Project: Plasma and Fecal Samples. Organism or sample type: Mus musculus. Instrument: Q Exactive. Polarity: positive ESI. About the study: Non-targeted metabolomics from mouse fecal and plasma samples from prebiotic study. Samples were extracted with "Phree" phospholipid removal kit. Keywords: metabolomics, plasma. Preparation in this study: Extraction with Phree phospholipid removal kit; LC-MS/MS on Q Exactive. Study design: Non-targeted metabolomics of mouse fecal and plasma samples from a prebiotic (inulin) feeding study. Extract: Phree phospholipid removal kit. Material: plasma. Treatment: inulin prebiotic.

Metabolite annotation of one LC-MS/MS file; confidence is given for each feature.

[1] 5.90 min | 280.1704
1. 90.9770,"5"
2. 91.0549,"3"
3. 178.0780,"6"
4. 191.0854,"4"
5. 204.0935,"7"
6. 205.1008,"4"
7. 219.1171,"100" (C17H15+ loss of C2H7NO)
8. 220.0608,"7"
9. 237.1276,"26" (C17H17O+ loss of C2H5N)
10. 280.1689,"20" (precursor)
Annotation: Composition C19H22NO+; not identified further. (p = 0.99)

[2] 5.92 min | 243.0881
1. 145.0762,"1"
2. 147.1169,"1"
3. 172.0871,"16" (C10H10N3+ loss of C2HNO2)
4. 174.1024,"1"
5. 190.0973,"1"
6. 198.0659,"3" (C11H8N3O+ loss of CH3NO)
7. 200.0825,"4" (C11H10N3O+ loss of HNCO)
8. 216.0772,"14" (C11H10N3O2+ loss of HCN)
9. 218.0919,"1"
10. 229.1437,"1"
11. 243.0879,"100" (precursor)
Annotation: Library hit: lumichrome; C12H10N4O2; [M+H]+; Cc1cc2nc3[nH]c(=O)[nH]c(=O)c3nc2cc1C. Regioisomers cannot be ruled out by MS2. Compound class: Organoheterocyclic compounds / Pteridines and derivatives.

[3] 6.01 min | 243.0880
1. 145.0767,"1"
2. 147.1168,"1"
3. 172.0871,"16" (C10H10N3+ loss of C2HNO2)
4. 174.1030,"1"
5. 190.0971,"1"
6. 198.0663,"3" (C11H8N3O+ loss of CH3NO)
7. 200.0820,"4" (C11H10N3O+ loss of HNCO)
8. 216.0770,"15" (C11H10N3O2+ loss of HCN)
9. 218.0924,"1"
10. 229.1428,"1"
11. 243.0878,"100" (precursor)
Annotation: Level 2: lumichrome | C12H10N4O2 | [M+H]+ | Cc1cc2nc3[nH]c(=O)[nH]c(=O)c3nc2cc1C A positional isomer or stereoisomer could give the same spectrum. Compound class: Organoheterocyclic compounds > Pteridines and derivatives.

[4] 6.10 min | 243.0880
1. 145.0765,"1"
2. 147.1169,"1"
3. 161.1329,"1"
4. 170.0717,"1"
5. 172.0872,"15" (C10H10N3+ loss of C2HNO2)
6. 179.1432,"1"
7. 190.0975,"1"
8. 198.0665,"3" (C11H8N3O+ loss of CH3NO)
9. 200.0822,"3" (C11H10N3O+ loss of HNCO)
10. 216.0771,"14" (C11H10N3O2+ loss of HCN)
11. 216.0982,"1"
12. 229.1448,"1"
13. 243.0880,"100" (precursor)
Annotation: Neutral formula C12H10N4O2 ([M+H]+); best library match lumichrome, SMILES c12cc(C)c(C)cc1nc1[nH]c(=O)[nH]c(=O)c1n2. Isomers are not excluded. Belongs to Organoheterocyclic compounds > Pteridines and derivatives.

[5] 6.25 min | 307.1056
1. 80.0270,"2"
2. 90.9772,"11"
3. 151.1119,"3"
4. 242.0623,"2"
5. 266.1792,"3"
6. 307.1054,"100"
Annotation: Not annotated.

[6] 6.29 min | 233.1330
1. 91.0549,"37" (C7H7+)
2. 105.0704,"19" (C8H9+)
3. 115.0545,"1"
4. 117.0703,"15" (C9H9+)
5. 129.0702,"2" (C10H9+)
6. 141.0700,"1"
7. 155.0857,"8" (C12H11+ loss of C6H6)
8. 178.0778,"3"
9. 179.0856,"1"
10. 191.0857,"13" (C15H11+ loss of C3H6)
11. 192.0932,"1"
12. 203.0855,"3" (C16H11+ loss of C2H6)
13. 204.0935,"5" (C16H12+•)
14. 205.1014,"11" (C16H13+ loss of C2H4)
15. 218.1092,"14" (C17H14+•)
16. 231.1168,"1"
17. 233.1327,"100" (precursor)
Annotation: Composition C18H17+; not identified further. (p = 1.00)

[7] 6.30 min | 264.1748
1. 91.0549,"63" (C7H7+ benzyl/tropylium)
2. 105.0704,"55" (C8H9+)
3. 115.0549,"3" (C9H7+)
4. 117.0703,"44" (C9H9+)
5. 129.0705,"4" (C10H9+)
6. 141.0703,"3" (C11H9+)
7. 152.0710,"3"
8. 155.0857,"18" (C12H11+)
9. 178.0781,"5"
10. 179.0858,"6" (C14H11+ loss of C5H11N)
11. 191.0858,"25" (C15H11+ loss of C4H11N)
12. 192.0940,"2"
13. 204.0944,"4"
14. 205.1015,"13" (C16H13+ (*C=C1c2ccccc2CCc2ccccc21))
15. 207.1164,"2" (C16H15+ (*C=C1c2ccccc2CCc2ccccc21))
16. 218.1091,"14" (C17H14+•)
17. 233.1327,"94" (C18H17+ loss of CH5N)
18. 264.1748,"100" (precursor)
Annotation: Nortriptyline, C19H21N, [M+H]+, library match (level 2). SMILES CNCCC=C1c2ccccc2CCc2ccccc21 Stereochemistry is not determined. Class: Benzenoids / Dibenzocycloheptenes.

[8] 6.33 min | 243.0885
1. 106.0656,"11"
2. 145.0759,"1"
3. 170.0709,"1"
4. 172.0871,"15" (C10H10N3+ loss of C2HNO2)
5. 174.1024,"1"
6. 190.0973,"1"
7. 198.0659,"2" (C11H8N3O+ loss of CH3NO)
8. 199.1235,"1"
9. 200.0821,"4" (C11H10N3O+ loss of HNCO)
10. 216.0771,"14" (C11H10N3O2+ loss of HCN)
11. 218.0928,"1"
12. 229.1436,"1"
13. 243.0879,"100" (precursor)
Annotation: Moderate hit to lumichrome, [nH]1c(=O)[nH]c2nc3cc(C)c(C)cc3nc2c1=O; C12H10N4O2 as [M+H]+. The formula is firmer than the structure. (Pteridines and derivatives)

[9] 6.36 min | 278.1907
1. 84.0814,"7" (C5H10N+)
2. 91.0548,"27" (C7H7+ benzyl/tropylium)
3. 105.0704,"23" (C8H9+)
4. 117.0703,"21" (C9H9+)
5. 129.0702,"2" (C10H9+)
6. 141.0702,"1" (C11H9+)
7. 155.0856,"7" (C12H11+)
8. 178.0778,"2"
9. 179.0857,"3" (C14H11+ loss of C6H13N)
10. 191.0857,"13" (C15H11+ loss of C5H13N)
11. 193.1013,"1" (C15H13+ loss of C5H11N)
12. 203.0854,"1"
13. 204.0934,"2"
14. 205.1013,"6" (C16H13+ (*C=C1c2ccccc2CCc2ccccc21))
15. 207.1170,"1" (C16H15+ (*C=C1c2ccccc2CCc2ccccc21))
16. 218.1091,"6" (C17H14+•)
17. 233.1326,"39" (C18H17+ loss of C2H7N)
18. 278.1905,"100" (precursor)
Annotation: [M+H]+, C20H23N, CN(C)CCC=C1c2ccccc2CCc2ccccc21, Amitriptyline [level 2] A positional isomer or stereoisomer could give the same spectrum. Class: Dibenzocycloheptenes.

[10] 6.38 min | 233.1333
1. 91.0549,"37" (C7H7+)
2. 105.0704,"21" (C8H9+)
3. 112.0845,"2"
4. 117.0704,"15" (C9H9+)
5. 129.0699,"3" (C10H9+)
6. 155.0859,"9" (C12H11+ loss of C6H6)
7. 164.9203,"4"
8. 178.0779,"3"
9. 191.0856,"13" (C15H11+ loss of C3H6)
10. 203.0850,"3"
11. 204.0937,"3"
12. 205.1011,"15" (C16H13+ loss of C2H4)
13. 215.0896,"27"
14. 218.1095,"12" (C17H14+•)
15. 218.1862,"2"
16. 233.1329,"100" (precursor)
Annotation: Composition C18H17+; not identified further. (p = 1.00).
Candidates, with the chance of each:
C=CC=C1c2ccccc2CCc2ccccc21 as [M+H]+ 0.11
OCCC=C1c2ccccc2CCc2ccccc21 as [M+H-H2O]+ 0.03
none of these 0.86

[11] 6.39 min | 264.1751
1. 90.9775,"2"
2. 91.0549,"61" (C7H7+ benzyl/tropylium)
3. 105.0704,"47" (C8H9+)
4. 117.0703,"46" (C9H9+)
5. 129.0699,"3" (C10H9+)
6. 155.0858,"19" (C12H11+)
7. 178.0781,"5"
8. 179.0861,"5" (C14H11+ loss of C5H11N)
9. 191.0859,"32" (C15H11+ loss of C4H11N)
10. 203.0861,"4"
11. 204.0938,"4"
12. 205.1010,"12" (C16H13+ (*C=C1c2ccccc2CCc2ccccc21))
13. 207.1169,"3" (C16H15+ (*C=C1c2ccccc2CCc2ccccc21))
14. 218.1087,"15" (C17H14+•)
15. 231.1175,"2"
16. 233.1327,"100" (C18H17+ loss of CH5N)
17. 264.1749,"100" (precursor)
Annotation: [M+H]+ of Nortriptyline (C19H21N); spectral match. c1ccc2c(c1)C(=CCCNC)c1ccccc1CC2. Compound class: Benzenoids / Dibenzocycloheptenes.

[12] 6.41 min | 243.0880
1. 147.1171,"1"
2. 172.0871,"15" (C10H10N3+ loss of C2HNO2)
3. 174.1029,"1"
4. 175.1119,"1"
5. 190.0976,"1"
6. 198.0659,"2" (C11H8N3O+ loss of CH3NO)
7. 200.0821,"3" (C11H10N3O+ loss of HNCO)
8. 216.0770,"14" (C11H10N3O2+ loss of HCN)
9. 218.0931,"1"
10. 229.1432,"1"
11. 243.0879,"100" (precursor)
Annotation: [M+H]+ of lumichrome (C12H10N4O2); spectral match. Cc1cc2nc3[nH]c(=O)[nH]c(=O)c3nc2cc1C. Class: Pteridines and derivatives.

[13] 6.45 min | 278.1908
1. 84.0814,"6" (C5H10N+)
2. 91.0548,"26" (C7H7+ benzyl/tropylium)
3. 105.0703,"22" (C8H9+)
4. 117.0702,"21" (C9H9+)
5. 129.0701,"2" (C10H9+)
6. 141.0701,"1" (C11H9+)
7. 155.0856,"7" (C12H11+)
8. 178.0777,"2"
9. 179.0856,"3" (C14H11+ loss of C6H13N)
10. 191.0856,"12" (C15H11+ loss of C5H13N)
11. 192.0933,"1"
12. 193.1013,"1" (C15H13+ loss of C5H11N)
13. 203.0855,"1"
14. 204.0935,"2"
15. 205.1013,"5" (C16H13+ (*C=C1c2ccccc2CCc2ccccc21))
16. 207.1175,"1" (C16H15+ (*C=C1c2ccccc2CCc2ccccc21))
17. 218.1091,"6" (C17H14+•)
18. 233.1326,"37" (C18H17+ loss of C2H7N)
19. 278.1905,"100" (precursor)
Annotation: Level 2: Amitriptyline | C20H23N | [M+H]+ | CN(C)CCC=C1c2ccccc2CCc2ccccc21 No standard was run, so an isomer is possible. Compound class: Benzenoids / Dibenzocycloheptenes.

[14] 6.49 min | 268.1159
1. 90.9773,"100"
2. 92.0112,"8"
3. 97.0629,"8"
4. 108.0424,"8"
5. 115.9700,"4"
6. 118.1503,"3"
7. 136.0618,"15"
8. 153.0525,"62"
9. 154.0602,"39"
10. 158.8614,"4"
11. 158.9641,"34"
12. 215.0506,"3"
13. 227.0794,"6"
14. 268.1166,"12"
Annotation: No confident match or formula.

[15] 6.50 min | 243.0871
1. 81.0707,"1"
2. 133.1013,"1"
3. 145.0756,"1"
4. 147.1167,"1"
5. 161.1329,"1"
6. 170.0712,"1"
7. 172.0871,"15" (C10H10N3+ loss of C2HNO2)
8. 174.1031,"1"
9. 190.0976,"1"
10. 198.0662,"2" (C11H8N3O+ loss of CH3NO)
11. 200.0820,"4" (C11H10N3O+ loss of HNCO)
12. 216.0770,"14" (C11H10N3O2+ loss of HCN)
13. 216.0979,"1"
14. 218.0925,"1"
15. 229.1438,"1"
16. 243.0878,"100" (precursor)
Annotation: lumichrome, C12H10N4O2, [M+H]+, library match (level 2). SMILES Cc1cc2nc3[nH]c(=O)[nH]c(=O)c3nc2cc1C A positional isomer or stereoisomer could give the same spectrum. Compound class: Pteridines and derivatives.

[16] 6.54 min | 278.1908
1. 84.0814,"6" (C5H10N+)
2. 91.0548,"26" (C7H7+ benzyl/tropylium)
3. 105.0704,"21" (C8H9+)
4. 117.0703,"21" (C9H9+)
5. 129.0703,"2" (C10H9+)
6. 155.0857,"7" (C12H11+)
7. 178.0778,"2"
8. 179.0858,"2" (C14H11+ loss of C6H13N)
9. 191.0857,"12" (C15H11+ loss of C5H13N)
10. 193.1021,"1" (C15H13+ loss of C5H11N)
11. 203.0851,"1"
12. 204.0940,"1"
13. 205.1013,"5" (C16H13+ (*C=C1c2ccccc2CCc2ccccc21))
14. 207.1162,"1"
15. 213.9228,"1"
16. 218.1092,"6" (C17H14+•)
17. 233.1327,"37" (C18H17+ loss of C2H7N)
18. 278.1906,"100" (precursor)
Annotation: [M+H]+ of Amitriptyline (C20H23N); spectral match. CN(C)CCC=C1c2ccccc2CCc2ccccc21. Class: Benzenoids > Dibenzocycloheptenes.

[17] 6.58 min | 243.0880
1. 81.0703,"1"
2. 95.0860,"1"
3. 119.0859,"1"
4. 133.1014,"1"
5. 145.0763,"1"
6. 147.1166,"1"
7. 161.1325,"2"
8. 172.0871,"16" (C10H10N3+ loss of C2HNO2)
9. 174.1030,"1"
10. 179.1435,"1"
11. 189.1270,"1"
12. 190.0979,"1"
13. 198.0665,"2" (C11H8N3O+ loss of CH3NO)
14. 200.0821,"4" (C11H10N3O+ loss of HNCO)
15. 216.0770,"14" (C11H10N3O2+ loss of HCN)
16. 218.0930,"1"
17. 229.1437,"1"
18. 243.0879,"100" (precursor)
Annotation: C12H10N4O2, seen as [M+H]+. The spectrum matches lumichrome, Cc1cc2nc3[nH]c(=O)[nH]c(=O)c3nc2cc1C (MSI level 2). Belongs to Organoheterocyclic compounds / Pteridines and derivatives.

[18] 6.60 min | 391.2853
1. 81.0705,"4" (C6H9+)
2. 90.9772,"3"
3. 93.0705,"2"
4. 95.0858,"3"
5. 105.0702,"4"
6. 107.0859,"2"
7. 109.1014,"2"
8. 119.0857,"2"
9. 121.1017,"3"
10. 133.1013,"4"
11. 135.1169,"2"
12. 145.1016,"8" (C11H13+)
13. 147.1170,"6" (C11H15+)
14. 149.0235,"100" (C8H5O3+)
15. 149.1327,"3"
16. 159.1171,"10" (C12H15+)
17. 161.1329,"5" (C12H17+)
18. 167.0341,"10" (C8H7O4+)
19. 173.1328,"6" (C13H17+)
20. 175.1482,"3"
21. 185.1329,"2"
22. 199.1486,"4" (C15H19+)
23. 201.1637,"2"
24. 207.1391,"3"
25. 213.1634,"4" (C16H21+)
26. 227.1795,"2"
27. 241.1952,"3"
28. 255.2108,"2"
29. 309.2577,"7" (C23H33+ loss of CH6O4)
30. 313.0911,"3"
31. 319.2410,"4"
32. 337.2533,"9" (C24H33O+ loss of 3 H2O)
33. 355.2637,"48" (C24H35O2+ loss of 2 H2O)
34. 373.2745,"13" (C24H37O3+ loss of H2O)
Annotation: Composition C24H39O4+; not identified further. Likely class: Steroids and steroid derivatives. (p = 1.00)
